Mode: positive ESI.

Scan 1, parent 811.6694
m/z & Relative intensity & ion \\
60.081 & 51 & C3H10N+ \\
86.096 & 286 & C5H12N+ \\
125.000 & 171 & C2H6O4P+ \\
184.073 & 999 & C5H15NO4P+ \\
Identity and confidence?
SM 42:3;O2, C47H91N2O6P, [M+H]+; sphingomyelin by its class-specific fragments. Only the total of carbons and double bonds is known. tR 481 s.

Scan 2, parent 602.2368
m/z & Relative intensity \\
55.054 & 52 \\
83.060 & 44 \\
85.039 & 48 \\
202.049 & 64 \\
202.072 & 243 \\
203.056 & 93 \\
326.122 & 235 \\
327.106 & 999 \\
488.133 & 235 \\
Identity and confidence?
No confident match or formula. tR 433 s.

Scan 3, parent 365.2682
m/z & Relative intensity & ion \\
57.070 & 146 & C4H9+ \\
85.065 & 68 & C5H9O+ \\
109.065 & 103 & C7H9O+ \\
151.075 & 63 & C9H11O2+ \\
263.200 & 999 & C17H27O2+ \\
365.267 & 44 & C22H37O4+ (precursor) \\
Annotation?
Composition C22H37O4+; not identified further. tR 499 s.

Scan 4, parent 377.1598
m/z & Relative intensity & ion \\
79.054 & 179 & C6H7+ \\
81.070 & 60 & C6H9+ \\
107.049 & 242 & C7H7O+ \\
109.065 & 41 & C7H9O+ \\
121.065 & 82 & C8H9O+ \\
124.052 & 98 &  \\
139.076 & 281 & C8H11O2+ \\
149.059 & 43 & C9H9O2+ \\
154.062 & 85 &  \\
167.070 & 999 & C9H11O3+ \\
181.050 & 79 & C9H9O4+ \\
181.086 & 191 & C10H13O3+ \\
195.102 & 58 & C11H15O3+ \\
209.081 & 119 & C11H13O4+ \\
210.088 & 127 & C11H14O4+• \\
309.028 & 40 &  \\
What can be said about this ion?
Ion C20H25O7+, likely [M+H]+ of C20H24O7; structure open. tR 369 s.
Candidates, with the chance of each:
COc1cc(C(=O)C(C)Oc2c(OC)cc(C)cc2OC)cc(OC)c1O as [M+H]+ (in silico) (0.16)
COc1cc(C(O)C(CO)Oc2c(OC)cc(C)cc2OC)cc(OC)c1O as [M+H-H2O]+ (0.13)
COc1cc(C(Oc2c(OC)cc(C)cc2OC)C(O)CO)cc(OC)c1O as [M+H-H2O]+ (0.03)
not listed (0.68)

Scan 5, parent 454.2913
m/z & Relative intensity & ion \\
72.044 & 406 & C3H6NO+ \\
107.049 & 87 & C7H7O+ \\
141.066 & 51 & C6H9N2O2+ \\
159.076 & 999 & C6H11N2O3+ \\
163.112 & 55 & C11H15O+ \\
219.174 & 83 & C15H23O+ \\
307.129 & 66 &  \\
325.139 & 398 & C15H21N2O6+ \\
381.200 & 46 &  \\
Best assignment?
Ion C23H40N3O6+, likely [M+NH4]+ of C23H36N2O6; structure open. tR 403 s.
Candidates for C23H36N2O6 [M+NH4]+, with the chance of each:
CC(C)(C)c1cc(CCC(=O)OCCNC(=O)C(=O)NCCO)cc(C(C)(C)C)c1O (in silico) (0.23)
not listed (0.77)

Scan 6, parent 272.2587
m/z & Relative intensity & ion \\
55.054 & 128 & C4H7+ \\
56.050 & 134 & C3H6N+ \\
57.070 & 78 & C4H9+ \\
58.065 & 103 &  \\
67.054 & 94 & C5H7+ \\
69.070 & 103 & C5H9+ \\
79.054 & 59 & C6H7+ \\
81.070 & 90 & C6H9+ \\
83.085 & 71 & C6H11+ \\
93.070 & 51 & C7H9+ \\
95.085 & 68 & C7H11+ \\
224.237 & 115 & C15H30N+ \\
230.248 & 132 &  \\
231.251 & 101 &  \\
236.237 & 52 & C16H30N+ \\
254.248 & 999 & C16H32NO+ \\
Which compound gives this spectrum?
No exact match. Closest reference: 1-(hydroxyamino)pentadecan-2-ol, CCCCCCCCCCCCCC(O)CNO ([M+H]+ 260.2584), shifted by +12.0000 (+C). That gives C16H33NO2 ([M+H]+). The link is tentative. tR 370 s.

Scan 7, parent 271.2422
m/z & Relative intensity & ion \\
69.070 & 140 & C5H9+ \\
81.070 & 237 & C6H9+ \\
93.070 & 131 & C7H9+ \\
95.086 & 233 & C7H11+ \\
105.070 & 146 & C8H9+ \\
107.086 & 177 & C8H11+ \\
109.101 & 131 & C8H13+ \\
119.086 & 243 & C9H11+ \\
121.101 & 198 & C9H13+ \\
133.101 & 159 & C10H13+ \\
145.101 & 161 & C11H13+ \\
147.117 & 133 & C11H15+ \\
159.117 & 166 & C12H15+ \\
173.132 & 141 & C13H17+ \\
187.148 & 135 & C14H19+ \\
201.164 & 100 & C15H21+ \\
215.179 & 101 & C16H23+ \\
271.242 & 999 & C20H31+ (precursor) \\
Which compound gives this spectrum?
Composition C20H31+; not identified further. tR 443 s.

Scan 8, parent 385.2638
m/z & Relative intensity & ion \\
105.070 & 815 & C8H9+ \\
134.096 & 116 & C9H12N+ \\
188.143 & 999 & C13H18N+ \\
224.143 & 62 & C16H18N+ \\
385.263 & 283 & C27H33N2+ (precursor) \\
Annotation?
Composition C27H33N2+; not identified further. Likely class: Benzene and substituted derivatives. tR 358 s.

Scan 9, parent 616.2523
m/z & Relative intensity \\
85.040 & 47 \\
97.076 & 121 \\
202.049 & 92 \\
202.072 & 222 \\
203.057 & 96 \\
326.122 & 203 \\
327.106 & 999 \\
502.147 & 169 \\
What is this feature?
Unassigned. tR 447 s.

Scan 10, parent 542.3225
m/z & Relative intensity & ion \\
61.003 & 42 &  \\
86.096 & 192 & C5H12N+ \\
104.107 & 999 & C5H14NO+ \\
146.982 & 96 & C2H5NaO4P+ \\
184.896 & 42 &  \\
360.871 & 46 &  \\
483.247 & 449 & C23H41NaO7P+ \\
542.320 & 349 & C26H50NNaO7P+ (precursor) \\
What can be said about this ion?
Ion C26H50NNaO7P+, likely [M+Na]+ of C26H50NO7P; structure open. tR 440 s.

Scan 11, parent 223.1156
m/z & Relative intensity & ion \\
73.065 & 89 & C4H9O+ \\
148.034 & 145 & C9H8S+• \\
151.058 & 176 & C9H11S+ \\
157.101 & 317 & C12H13+ \\
161.042 & 60 & C10H9S+ \\
162.050 & 213 & C10H10S+• \\
163.058 & 999 & C10H11S+ \\
172.125 & 477 & C13H16+• \\
175.058 & 55 & C11H11S+ \\
176.065 & 233 & C11H12S+• \\
177.073 & 590 & C11H13S+ \\
205.105 & 207 & C13H17S+ \\
223.115 & 990 & C13H19OS+ (precursor) \\
Which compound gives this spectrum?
Ion C13H19OS+, likely [M+H]+ of C13H18OS; structure open. tR 353 s.

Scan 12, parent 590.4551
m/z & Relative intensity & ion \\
60.081 & 107 & C3H10N+ \\
86.097 & 323 & C5H12N+ \\
104.107 & 999 & C5H14NO+ \\
125.000 & 171 & C2H6O4P+ \\
184.074 & 198 & C5H15NO4P+ \\
186.104 & 70 &  \\
590.451 & 203 & C32H65NO6P+ (precursor) \\
Which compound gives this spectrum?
Composition C32H65NO6P+; not identified further. tR 547 s.

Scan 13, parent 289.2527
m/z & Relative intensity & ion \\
57.070 & 161 & C4H9+ \\
67.054 & 208 & C5H7+ \\
69.070 & 224 & C5H9+ \\
81.070 & 444 & C6H9+ \\
93.070 & 153 & C7H9+ \\
95.086 & 696 & C7H11+ \\
105.070 & 131 & C8H9+ \\
107.086 & 223 & C8H11+ \\
109.101 & 403 & C8H13+ \\
111.117 & 112 & C8H15+ \\
119.086 & 128 & C9H11+ \\
121.101 & 225 & C9H13+ \\
123.117 & 341 & C9H15+ \\
133.101 & 211 & C10H13+ \\
135.117 & 164 & C10H15+ \\
231.210 & 231 & C17H27+ \\
271.242 & 451 & C20H31+ \\
289.253 & 999 & C20H33O+ (precursor) \\
Which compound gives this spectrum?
Composition C20H33O+; not identified further. tR 492 s.

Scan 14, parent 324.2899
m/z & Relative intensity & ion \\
55.055 & 70 & C4H7+ \\
56.050 & 47 & C3H6N+ \\
60.045 & 52 & C2H6NO+ \\
62.060 & 669 & C2H8NO+ \\
67.054 & 213 & C5H7+ \\
69.070 & 49 & C5H9+ \\
79.054 & 68 & C6H7+ \\
81.070 & 103 & C6H9+ \\
82.065 & 210 & C5H8N+ \\
93.070 & 97 & C7H9+ \\
95.073 & 46 &  \\
95.086 & 90 & C7H11+ \\
109.101 & 43 & C8H13+ \\
121.101 & 41 & C9H13+ \\
252.267 & 64 &  \\
264.268 & 999 & C18H34N+ \\
306.279 & 165 & C20H36NO+ \\
324.288 & 228 & C20H38NO2+ (precursor) \\
Annotation?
NAE 18:2, C20H37NO2, [M+H]+; N-acylethanolamine by its class-specific fragments. tR 481 s.

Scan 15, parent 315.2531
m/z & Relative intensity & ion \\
55.054 & 167 & C4H7+ \\
57.070 & 918 & C4H9+ \\
58.065 & 118 &  \\
62.060 & 548 &  \\
69.070 & 298 & C5H9+ \\
71.086 & 406 & C5H11+ \\
81.070 & 229 & C6H9+ \\
85.101 & 143 & C6H13+ \\
93.070 & 229 & C7H9+ \\
95.086 & 123 & C7H11+ \\
97.065 & 107 & C6H9O+ \\
97.101 & 120 & C7H13+ \\
121.101 & 628 & C9H13+ \\
139.112 & 600 & C9H15O+ \\
203.128 & 999 & C10H19O4+ \\
259.190 & 446 & C14H27O4+ \\
296.331 & 152 &  \\
297.335 & 101 &  \\
What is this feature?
Ion C18H35O4+, likely [M+H]+ of C18H34O4; structure open. tR 440 s.
Candidates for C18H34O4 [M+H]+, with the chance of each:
10-(2-ethylhexoxy)-10-oxodecanoic acid, CCCCC(CC)COC(=O)CCCCCCCCC(=O)O (0.13)
Dibutyl sebacate, CCCCOC(=O)CCCCCCCCC(=O)OCCCC (0.10)
10-octoxy-10-oxodecanoic acid, CCCCCCCCOC(=O)CCCCCCCCC(=O)O (0.05)
not listed (0.72)

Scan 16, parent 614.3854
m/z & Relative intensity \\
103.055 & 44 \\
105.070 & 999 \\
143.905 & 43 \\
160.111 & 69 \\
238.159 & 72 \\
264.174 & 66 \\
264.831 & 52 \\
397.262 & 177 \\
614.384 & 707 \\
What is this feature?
Unassigned. tR 381 s.

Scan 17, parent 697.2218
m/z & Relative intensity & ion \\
50.025 & 44 &  \\
53.922 & 53 &  \\
85.028 & 129 & C4H5O2+ \\
103.054 & 369 & C8H7+ \\
131.049 & 521 & C9H7O+ \\
163.066 & 63 & C9H8FN2+ \\
197.041 & 454 &  \\
214.916 & 64 &  \\
223.088 & 111 &  \\
229.078 & 109 &  \\
291.115 & 83 &  \\
387.096 & 127 &  \\
420.090 & 106 &  \\
421.136 & 83 &  \\
449.131 & 999 & C22H20F3N2O5+ \\
503.180 & 361 & C26H26F3N2O5+ \\
521.189 & 751 & C26H28F3N2O6+ \\
Identity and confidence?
Ion C32H36F3N2O12+, likely [M+H]+ of C32H35F3N2O12; structure open. Likely class: Indoles and derivatives. tR 363 s.
Candidates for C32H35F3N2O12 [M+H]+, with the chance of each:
CC(C)(CO)c1cc2cc(NC(=O)C3(c4ccc5c(c4)OC(F)(F)O5)CC3)c(F)cc2n1CC(O)COC1OC(C(=O)O)C(O)C(O)C1O (in silico) (0.07)
CC(C)(COC1OC(C(=O)O)C(O)C(O)C1O)c1cc2cc(NC(=O)C3(c4ccc5c(c4)OC(F)(F)O5)CC3)c(F)cc2n1CC(O)CO (in silico) (0.07)
not listed (0.86)

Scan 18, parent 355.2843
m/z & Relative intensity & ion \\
55.054 & 213 & C4H7+ \\
57.034 & 130 & C3H5O+ \\
57.070 & 441 & C4H9+ \\
67.054 & 301 & C5H7+ \\
69.070 & 298 & C5H9+ \\
71.086 & 595 & C5H11+ \\
81.070 & 559 & C6H9+ \\
83.086 & 234 & C6H11+ \\
85.101 & 311 & C6H13+ \\
93.070 & 104 & C7H9+ \\
95.086 & 719 & C7H11+ \\
97.101 & 171 & C7H13+ \\
109.101 & 301 & C8H13+ \\
123.117 & 118 & C9H15+ \\
155.143 & 330 & C10H19O+ \\
263.237 & 123 & C18H31O+ \\
299.256 & 119 &  \\
355.284 & 999 & C21H39O4+ (precursor) \\
Annotation?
Composition C21H39O4+; not identified further. tR 470 s.

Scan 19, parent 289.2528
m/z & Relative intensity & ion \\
67.054 & 182 & C5H7+ \\
69.070 & 292 & C5H9+ \\
81.070 & 431 & C6H9+ \\
93.070 & 173 & C7H9+ \\
95.085 & 617 & C7H11+ \\
105.070 & 138 & C8H9+ \\
107.085 & 313 & C8H11+ \\
109.101 & 353 & C8H13+ \\
111.117 & 124 & C8H15+ \\
119.086 & 258 & C9H11+ \\
121.101 & 265 & C9H13+ \\
123.117 & 258 & C9H15+ \\
133.101 & 222 & C10H13+ \\
135.117 & 196 & C10H15+ \\
147.117 & 134 & C11H15+ \\
231.211 & 195 & C17H27+ \\
271.242 & 395 & C20H31+ \\
289.252 & 999 & C20H33O+ (precursor) \\
Annotation?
Ion C20H33O+, likely [M+H]+ of C20H32O; structure open. tR 454 s.

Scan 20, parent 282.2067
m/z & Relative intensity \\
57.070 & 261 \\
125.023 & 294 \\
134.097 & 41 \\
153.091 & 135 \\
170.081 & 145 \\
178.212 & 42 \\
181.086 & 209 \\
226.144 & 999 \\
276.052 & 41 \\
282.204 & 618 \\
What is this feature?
Unknown. tR 387 s.

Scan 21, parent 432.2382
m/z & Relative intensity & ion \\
69.034 & 70 & C4H5O+ \\
93.070 & 101 & C7H9+ \\
105.070 & 999 & C8H9+ \\
121.065 & 281 & C8H9O+ \\
147.065 & 46 & C6H11O4+ \\
267.123 & 57 & C14H19O5+ \\
387.181 & 67 & C22H27O6+ \\
What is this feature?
Tentative composition C24H34NO6+. tR 360 s.

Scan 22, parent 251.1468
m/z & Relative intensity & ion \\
59.049 & 162 & C3H7O+ \\
73.065 & 76 & C4H9O+ \\
98.984 & 53 &  \\
162.050 & 50 & C10H10S+• \\
163.058 & 332 & C10H11S+ \\
164.066 & 157 & C10H12S+• \\
171.117 & 80 & C13H15+ \\
176.066 & 42 & C11H12S+• \\
177.073 & 260 & C11H13S+ \\
179.089 & 198 & C11H15S+ \\
185.133 & 130 & C14H17+ \\
189.073 & 136 & C12H13S+ \\
191.089 & 179 & C12H15S+ \\
200.156 & 277 & C15H20+• \\
204.097 & 139 & C13H16S+• \\
205.105 & 194 & C13H17S+ \\
233.136 & 81 & C15H21S+ \\
251.146 & 999 & C15H23OS+ (precursor) \\
Identity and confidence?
Tentative composition C15H23OS+. tR 389 s.

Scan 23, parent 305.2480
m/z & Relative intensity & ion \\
57.070 & 115 & C4H9+ \\
58.065 & 144 &  \\
71.086 & 89 & C5H11+ \\
72.081 & 99 &  \\
81.070 & 66 & C6H9+ \\
82.065 & 61 &  \\
91.054 & 999 & C7H7+ \\
92.058 & 148 &  \\
95.086 & 133 & C7H11+ \\
97.940 & 60 &  \\
107.086 & 60 & C8H11+ \\
123.081 & 64 & C8H11O+ \\
123.117 & 61 & C9H15+ \\
135.117 & 112 & C10H15+ \\
136.112 & 243 &  \\
182.118 & 112 &  \\
183.121 & 225 &  \\
212.236 & 95 &  \\
What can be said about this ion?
Composition C20H33O2+; not identified further. tR 392 s.
Candidates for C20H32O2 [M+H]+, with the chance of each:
5-phenylpentyl nonanoate, CCCCCCCCC(=O)OCCCCCc1ccccc1 (0.09)
4-phenylbutyl decanoate, CCCCCCCCCC(=O)OCCCCc1ccccc1 (0.04)
CCOC(=O)CCCCCCCCCCCc1ccccc1 (in silico) (0.03)
not listed (0.84)

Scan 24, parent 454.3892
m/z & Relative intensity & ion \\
60.081 & 114 & C3H10N+ \\
85.028 & 999 & C4H5O2+ \\
144.102 & 52 & C7H14NO2+ \\
313.274 & 41 & C19H37O3+ \\
454.389 & 625 & C27H52NO4+ (precursor) \\
What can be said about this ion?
Composition C27H52NO4+; not identified further. tR 452 s.

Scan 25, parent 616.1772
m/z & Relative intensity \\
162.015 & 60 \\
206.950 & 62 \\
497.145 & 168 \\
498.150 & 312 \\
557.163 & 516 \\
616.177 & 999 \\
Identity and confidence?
Unassigned. tR 365 s.

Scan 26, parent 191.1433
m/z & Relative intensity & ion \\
69.034 & 145 & C4H5O+ \\
69.070 & 87 & C5H9+ \\
83.049 & 175 & C5H7O+ \\
91.054 & 102 & C7H7+ \\
95.086 & 62 & C7H11+ \\
105.070 & 54 & C8H9+ \\
107.086 & 237 & C8H11+ \\
119.085 & 57 & C9H11+ \\
121.065 & 66 & C8H9O+ \\
121.101 & 94 & C9H13+ \\
131.086 & 67 & C10H11+ \\
133.101 & 89 & C10H13+ \\
135.081 & 75 & C9H11O+ \\
145.101 & 60 & C11H13+ \\
147.117 & 91 & C11H15+ \\
158.109 & 62 & C12H14+• \\
173.132 & 141 & C13H17+ \\
191.143 & 999 & C13H19O+ (precursor) \\
Identity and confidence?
Ion C13H19O+, likely [M+H]+ of C13H18O; structure open. tR 405 s.
Candidates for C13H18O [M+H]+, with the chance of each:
4-[(E)-but-2-enylidene]-3,5,5-trimethylcyclohex-2-en-1-one, CC=CC=C1C(C)=CC(=O)CC1(C)C (0.28)
Damascenone, CC=CC(=O)C1=C(C)C=CCC1(C)C (0.26)
1,5,9-trimethylbicyclo[4.3.1]deca-4,8-dien-3-one, CC1=CC(=O)CC2(C)CC1CC=C2C (0.04)
4,8,8a-trimethyl-1,4a,5,6-tetrahydronaphthalen-2-one, CC1=CC(=O)CC2(C)C(C)=CCCC12 (0.04)
5,5,7-trimethyl-3,4,4a,6-tetrahydronaphthalen-2-one, CC1=CC2=CC(=O)CCC2C(C)(C)C1 (0.03)
not listed (0.35)

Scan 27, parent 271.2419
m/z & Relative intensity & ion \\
69.070 & 287 & C5H9+ \\
81.070 & 522 & C6H9+ \\
93.070 & 310 & C7H9+ \\
95.085 & 383 & C7H11+ \\
105.070 & 290 & C8H9+ \\
107.086 & 295 & C8H11+ \\
109.101 & 304 & C8H13+ \\
119.085 & 500 & C9H11+ \\
121.101 & 287 & C9H13+ \\
131.085 & 232 & C10H11+ \\
133.101 & 251 & C10H13+ \\
145.101 & 315 & C11H13+ \\
159.117 & 398 & C12H15+ \\
161.132 & 170 & C12H17+ \\
173.132 & 363 & C13H17+ \\
201.164 & 221 & C15H21+ \\
215.180 & 288 & C16H23+ \\
271.242 & 999 & C20H31+ (precursor) \\
What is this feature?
Composition C20H31+; not identified further. tR 511 s.

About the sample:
Species: Homo sapiens
Acquired on: Q Exactive
Clinical group: cystic fibrosis
Treatment: after Trikafta
Study: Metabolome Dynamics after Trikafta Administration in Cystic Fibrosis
